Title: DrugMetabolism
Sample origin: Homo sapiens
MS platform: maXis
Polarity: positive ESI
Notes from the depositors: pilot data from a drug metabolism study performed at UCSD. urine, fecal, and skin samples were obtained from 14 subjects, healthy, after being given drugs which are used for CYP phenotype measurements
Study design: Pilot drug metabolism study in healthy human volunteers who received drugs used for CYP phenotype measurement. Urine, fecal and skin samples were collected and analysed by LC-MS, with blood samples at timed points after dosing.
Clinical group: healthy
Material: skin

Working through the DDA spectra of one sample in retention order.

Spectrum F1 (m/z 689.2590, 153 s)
(346.137,152);(345.133,656) "C19H21O6+";
(328.125,82);(327.122,340) "C19H19O5+";
(310.115,211);(309.112,999) "C19H17O4+";
(292.104,75);(291.101,274) "C19H15O3+";
(281.117,40);(273.090,63) "C19H13O2+";
(267.101,30);(263.106,106) "C18H15O2+";
(253.086,52) "C16H13O3+";(249.089,34);
(226.092,34);(225.090,210) "C15H13O2+";
(212.077,106);(211.074,625) "C14H11O2+"
-> The ion is C38H41O12+.

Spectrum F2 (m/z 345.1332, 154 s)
(310.115,80);(309.112,392) "C19H17O4+ (2 H2O lost)";
(292.104,60);(291.101,285) "C19H15O3+ (3 H2O lost)";
(281.115,51) "C18H17O3+ (CH2O2 + H2O lost)";(273.091,96) "C19H13O2+ (H8O4 lost)";
(267.101,33);(264.108,37);
(263.106,207) "C18H15O2+ (CH6O4 lost)";(253.086,76) "C16H13O3+ (C3H8O3 lost)";
(249.089,62) "C17H13O2+ (C2H8O4 lost)";(245.095,53) "C18H13O+";
(226.093,62);(225.090,399) "C15H13O2+";
(223.074,45) "C15H11O2+";(212.078,137);
(211.074,999) "C14H11O2+";(183.079,40)
-> Likely formula C19H20O6 ([M+H]+, ion C19H21O6+).
Candidates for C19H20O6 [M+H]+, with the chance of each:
  0.13 carpinontriol B, O=C1CCc2ccc(O)c(c2)-c2cc(ccc2O)CC(O)C(O)C1O
  0.11 Carpinontriol A, O=C1CC(O)C(O)Cc2ccc(O)c(c2)-c2cc(ccc2O)CC1O
  0.04 O=C1CC(O)Cc2ccc(O)c(c2)-c2cc(ccc2O)CC(O)C1O
  0.72 none of these

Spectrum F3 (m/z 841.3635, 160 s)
(468.172,12);(268.125,97);
(267.122,464) "C14H19O5+";(251.118,19);
(250.115,164);(249.111,999) "C14H17O4+";
(237.110,17);(187.072,14)
-> The ion is C44H57O16+.
Candidates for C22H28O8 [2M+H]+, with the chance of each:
  0.30 Lyoniresinol, COc1cc(C2c3c(cc(OC)c(O)c3OC)CC(CO)C2CO)cc(OC)c1O
  0.11 COc1cc(C2c3c(cc(OC)c(OC)c3O)CC(CO)C2CO)cc(OC)c1O
  0.59 none of these

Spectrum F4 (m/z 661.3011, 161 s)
(659.378,146);(659.339,66);
(658.368,416);(657.370,149);
(331.153,209) "C19H23O5+";(314.144,240);
(313.144,999) "C19H21O4+";(296.135,161);
(295.130,536) "C19H19O3+";(278.127,143);
(277.122,525) "C19H17O2+";(259.111,63) "C19H15O+";
(253.085,108) "C16H13O3+";(249.124,81) "C18H17O+";
(249.093,66) "C10H17O7+";(237.087,156);
(236.082,63);(211.073,123) "C14H11O2+"
-> The ion is C38H45O10+.

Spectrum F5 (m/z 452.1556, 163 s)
(452.156,379) "C21H26NO10+ (precursor)";(450.176,13);
(307.100,18);(269.085,32);
(268.081,289) "C12H14NO6+";(250.069,31);
(226.070,10);(186.082,84);
(185.079,999) "C9H13O4+";(163.057,18);
(154.058,25);(153.051,72);
(145.048,18);(139.043,11);
(127.037,19);(125.056,24);
(124.037,36);(106.026,10)
-> Likely formula C21H25NO10 ([M+H]+, ion C21H26NO10+).
Candidates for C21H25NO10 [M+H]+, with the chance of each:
  0.22 COc1cc(OC2OC(COC(=O)c3cccnc3)C(O)C(O)C2O)cc(OC)c1OC (in silico)
  0.78 none of these

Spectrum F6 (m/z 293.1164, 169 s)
(293.117,568) "C19H17O3+ (precursor)";(278.093,26);
(277.112,13);(276.110,240);
(275.106,999) "C19H15O2+ (H2O lost)";(266.128,13);
(265.120,36);(265.086,21);
(261.088,15);(260.084,19);
(258.101,14);(257.097,70) "C19H13O+ (2 H2O lost)";
(251.101,21);(250.097,62);
(249.093,16);(247.113,32);
(229.098,26);(219.117,16)
-> The ion is C19H17O3+. May be an in-source fragment.

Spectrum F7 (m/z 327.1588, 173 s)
(327.155,209) "C20H23O4+ (precursor)";(325.200,193);
(311.129,252) "C19H19O4+ (CH4 lost)";(295.131,247) "C19H19O3+ (CH4O lost)";
(293.118,155) "C19H17O3+ (CH6O lost)";(275.111,47);
(269.094,45);(267.101,61) "C17H15O3+ (C3H8O lost)";
(253.085,234) "C16H13O3+ (C4H10O lost)";(251.108,80) "C17H15O2+ (C3H8O2 lost)";
(225.087,80);(212.079,103);
(211.074,999) "C14H11O2+";(195.083,51);
(163.072,140);(145.059,55);
(137.057,350);(133.061,175)
-> The ion is C20H23O4+.

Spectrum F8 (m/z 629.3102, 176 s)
(315.158,102) "C19H23O4+";(299.156,24);
(298.152,220);(297.148,999) "C19H21O3+";
(281.144,21);(280.141,159);
(279.137,743) "C19H19O2+";(253.119,29);
(237.089,57) "C16H13O2+";(225.090,46) "C15H13O2+";
(212.077,26);(211.074,80) "C14H11O2+";
(199.072,28);(191.106,28);
(177.088,71);(149.055,41);
(133.061,108);(131.045,19)
-> The ion is C38H45O8+.

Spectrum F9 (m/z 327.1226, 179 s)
(327.122,213) "C19H19O5+ (precursor)";(325.229,84);
(325.194,111);(325.133,73);
(325.097,93);(310.115,153);
(309.109,479) "C19H17O4+ (H2O lost)";(292.101,80);
(291.099,200) "C19H15O3+ (2 H2O lost)";(267.102,77) "C17H15O3+ (C2H4O2 lost)";
(250.094,105);(241.085,354) "C15H13O3+ (C4H6O2 lost)";
(227.062,85);(225.090,98) "C15H13O2+";
(225.059,93);(223.069,125);
(212.078,131);(211.073,999) "C14H11O2+"
-> The ion is C19H19O5+.

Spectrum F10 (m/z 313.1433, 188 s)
(296.135,99);(295.132,369) "C19H19O3+ (H2O lost)";
(278.124,253);(277.121,999) "C19H17O2+ (2 H2O lost)";
(262.097,86);(259.111,160) "C19H15O+ (3 H2O lost)";
(254.089,80);(253.120,158) "C17H17O2+ (C2H4O2 lost)";
(253.084,430) "C16H13O3+ (C3H8O lost)";(249.126,59) "C18H17O+ (CH2O2 + H2O lost)";
(249.090,135) "C17H13O2+ (C2H8O2 lost)";(238.091,79);
(237.090,488) "C16H13O2+ (C3H8O2 lost)";(231.116,60) "C18H15+ (CH6O4 lost)";
(212.077,130);(211.074,697) "C14H11O2+";
(199.074,74) "C13H11O2+";(149.057,99)
-> The ion is C19H21O4+.

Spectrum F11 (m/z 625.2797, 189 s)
(623.031,172);(622.029,799);
(540.004,39);(314.146,81);
(313.143,454) "C19H21O4+";(297.147,71) "C19H21O3+";
(296.136,213);(295.132,829) "C19H19O3+";
(279.136,195) "C19H19O2+";(278.125,246);
(277.122,999) "C19H17O2+";(259.110,35);
(254.090,36);(253.121,38);
(253.085,171) "C16H13O3+";(237.090,108) "C16H13O2+";
(212.077,32);(211.073,159) "C14H11O2+"
-> The ion is C38H41O8+.

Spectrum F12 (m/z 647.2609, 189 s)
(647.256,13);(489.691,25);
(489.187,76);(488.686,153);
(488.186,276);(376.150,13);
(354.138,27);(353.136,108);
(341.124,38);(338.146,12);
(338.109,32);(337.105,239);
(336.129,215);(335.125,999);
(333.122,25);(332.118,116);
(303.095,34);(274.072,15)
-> The ion is C38H40NaO8+.

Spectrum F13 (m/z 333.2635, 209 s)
(331.185,57);(314.271,192);
(298.245,85);(297.243,365) "C18H33O3+ (2 H2O lost)";
(280.235,310);(279.232,999) "C18H31O2+ (3 H2O lost)";
(261.217,140);(233.227,56) "C17H29+";
(209.152,115);(195.135,60);
(183.134,42);(149.056,192);
(139.109,59);(137.129,116);
(123.112,97);(113.093,70);
(83.084,51) "C6H11+";(81.061,66)
-> Likely formula C18H36O5 ([M+H]+, ion C18H37O5+).
Candidates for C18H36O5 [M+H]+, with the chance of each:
  0.10 9,10,12-trihydroxyoctadecanoic acid, CCCCCCC(O)CC(O)C(O)CCCCCCCC(=O)O
  0.10 Isophloionolic acid, O=C(O)CCCCCCCC(O)C(O)CCCCCCCCO
  0.06 9,10,13-trihydroxystearic acid, CCCCCC(O)CCC(O)C(O)CCCCCCCC(=O)O
  0.74 none of these

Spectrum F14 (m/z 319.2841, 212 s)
(284.267,271);(283.264,985) "C18H35O2+ (2 H2O lost)";
(266.258,186);(265.252,999) "C18H33O+ (3 H2O lost)";
(248.245,93);(247.241,333) "C18H31+ (H8O4 lost)";
(141.124,175);(137.128,135);
(135.113,311);(123.113,238);
(121.098,191);(113.092,120);
(109.097,122);(99.074,99);
(97.097,91);(95.080,119);
(83.080,162);(81.064,111)
-> Likely formula C18H38O4 ([M+H]+, ion C18H39O4+).
Candidates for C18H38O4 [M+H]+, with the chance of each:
  0.07 octadecane-1,9,10,18-tetrol, OCCCCCCCCC(O)C(O)CCCCCCCCO
  0.03 octadecane-1,1,12,18-tetrol, OCCCCCCC(O)CCCCCCCCCCC(O)O
  0.03 OCCCCCCC(O)CCCCC(O)CCCCCCO (in silico)
  0.87 none of these

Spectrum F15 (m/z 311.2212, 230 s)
(294.211,193);(293.212,447) "C18H29O3+ (H2O lost)";
(276.205,235);(275.201,999) "C18H27O2+ (2 H2O lost)";
(257.190,144) "C18H25O+ (3 H2O lost)";(211.076,150);
(209.151,74) "C13H21O2+";(191.140,85) "C13H19O+";
(189.111,386) "C9H17O4+";(171.103,176);
(153.083,71);(147.114,95);
(135.081,88) "C9H11O+";(125.093,188);
(123.112,70);(107.081,118);
(85.060,174);(81.063,101)
-> The ion is C18H31O4+.

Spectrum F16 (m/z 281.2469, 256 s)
(281.246,80) "C18H33O2+ (precursor)";(266.219,105);
(265.216,999) "C17H29O2+ (CH4 lost)";(263.236,43) "C18H31O+ (H2O lost)";
(245.226,102) "C18H29+ (2 H2O lost)";(235.242,38);
(189.161,41);(179.138,56);
(161.127,46);(149.129,50);
(141.126,50) "C9H17O+";(135.114,39);
(123.113,42);(109.098,68);
(99.074,41);(95.083,54);
(83.078,54);(81.064,65)
-> The ion is C18H33O2+.

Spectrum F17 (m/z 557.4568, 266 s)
(557.456,999) "C36H61O4+ (precursor)";(555.440,16);
(541.450,14);(540.448,43);
(539.445,157) "C36H59O3+ (H2O lost)";(522.439,51);
(521.435,96) "C36H57O2+ (2 H2O lost)";(503.425,12) "C36H55O+ (3 H2O lost)";
(487.376,11) "C31H51O4+ (C5H10 lost)";(473.364,14) "C30H49O4+ (C6H12 lost)";
(427.318,11) "C28H43O3+";(415.356,16) "C28H47O2+";
(387.327,12) "C26H43O2+";(317.247,19) "C21H33O2+";
(303.231,13) "C20H31O2+";(299.238,12) "C21H31O+";
(279.232,25) "C18H31O2+";(265.215,13) "C17H29O2+"
-> The ion is C36H61O4+.

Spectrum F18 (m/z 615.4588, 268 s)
(613.413,19);(613.353,30);
(613.281,104);(599.423,20);
(595.358,18);(365.141,30);
(357.212,33);(323.253,74) "C18H36NaO3+";
(321.231,59);(320.227,178);
(319.224,999);(301.214,92);
(283.260,31);(279.229,29);
(267.121,24);(205.083,28);
(163.073,43) "C8H12NaO2+";(139.088,18)
-> The ion is C36H64NaO6+.

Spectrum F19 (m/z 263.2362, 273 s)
(263.237,999) "C18H31O+ (precursor)";(246.230,60);
(245.225,410) "C18H29+ (H2O lost)";(195.172,46) "C13H23O+ (C5H8 lost)";
(190.165,48);(179.167,38);
(175.148,39) "C13H19+ (C5H12O lost)";(165.160,58);
(161.134,61);(149.130,53) "C11H17+";
(147.114,37);(137.093,49);
(135.113,88);(133.095,43);
(123.116,42) "C9H15+";(119.082,45);
(113.092,39);(95.080,70)
-> The ion is C18H31O+.

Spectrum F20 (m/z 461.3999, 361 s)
(444.394,344);(443.390,999) "C30H51O2+ (H2O lost)";
(425.379,155) "C30H49O+ (2 H2O lost)";(403.240,96);
(401.347,111);(357.314,113) "C25H41O+";
(347.175,191);(162.102,72);
(155.105,102) "C9H15O2+";(151.148,75) "C11H19+";
(149.132,116) "C11H17+";(147.116,77) "C11H15+";
(139.110,138) "C9H15O+";(127.109,289);
(123.113,173);(109.097,119);
(95.081,93);(81.063,81)
-> The ion is C30H53O3+.

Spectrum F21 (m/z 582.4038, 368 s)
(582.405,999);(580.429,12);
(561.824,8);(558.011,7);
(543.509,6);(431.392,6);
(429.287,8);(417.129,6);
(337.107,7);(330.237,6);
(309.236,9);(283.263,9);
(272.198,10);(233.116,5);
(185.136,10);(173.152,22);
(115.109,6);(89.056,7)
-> Not annotated.

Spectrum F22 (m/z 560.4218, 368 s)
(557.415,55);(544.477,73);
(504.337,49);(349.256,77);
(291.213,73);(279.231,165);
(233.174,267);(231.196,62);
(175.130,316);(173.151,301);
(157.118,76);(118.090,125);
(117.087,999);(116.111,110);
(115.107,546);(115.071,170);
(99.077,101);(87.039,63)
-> Unknown.

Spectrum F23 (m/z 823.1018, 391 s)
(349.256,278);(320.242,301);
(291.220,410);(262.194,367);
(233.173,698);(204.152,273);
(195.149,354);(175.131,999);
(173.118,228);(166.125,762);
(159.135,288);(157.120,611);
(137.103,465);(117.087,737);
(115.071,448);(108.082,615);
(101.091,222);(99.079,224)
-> Not annotated.

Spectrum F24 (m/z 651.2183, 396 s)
(407.312,22);(338.109,236);
(337.104,999);(291.217,16);
(289.233,21);(233.174,40);
(176.135,52);(175.133,126) "C9H19O3+";
(174.153,38);(173.152,78) "C10H21O2+";
(118.091,17);(117.087,236);
(116.072,19);(115.108,106);
(115.068,30);(108.083,15);
(101.090,23);(99.076,37)
-> The ion is C36H36NaO10+.
